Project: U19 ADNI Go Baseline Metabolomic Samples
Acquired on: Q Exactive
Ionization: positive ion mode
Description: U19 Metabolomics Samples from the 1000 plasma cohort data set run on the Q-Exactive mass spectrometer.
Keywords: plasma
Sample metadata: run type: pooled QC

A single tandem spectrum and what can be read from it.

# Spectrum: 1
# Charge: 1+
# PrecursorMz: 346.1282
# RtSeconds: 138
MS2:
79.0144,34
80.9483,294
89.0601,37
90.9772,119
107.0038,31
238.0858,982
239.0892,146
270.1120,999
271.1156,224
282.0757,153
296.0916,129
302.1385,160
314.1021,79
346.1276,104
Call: C18H20NO6+; most likely C18H19NO6 as [M+H]+. No structure assigned. (p = 0.96).
Structure candidates for C18H19NO6 [M+H]+, most likely first: COC(=O)C1=C(C)N=C(C)C(C(=O)O)C1c1ccccc1C(=O)OC (in silico), p=8%; COC(=O)c1c(C)nc(C)c(C(=O)O)c1-c1cccc(OC)c1OC, p=6%; something else, p=86%
Peaks: 238.0858 C15H12NO2+ loss of C3H8O4; 270.1120 C16H16NO3+ loss of C2H4O3; 282.0757 C16H12NO4+ loss of C2H8O2; 296.0916 C17H14NO4+ loss of CH6O2; 302.1385 C17H20NO4+ loss of CO2; 314.1021 C17H16NO5+ loss of CH4O; 346.1276 C18H20NO6+ (precursor)
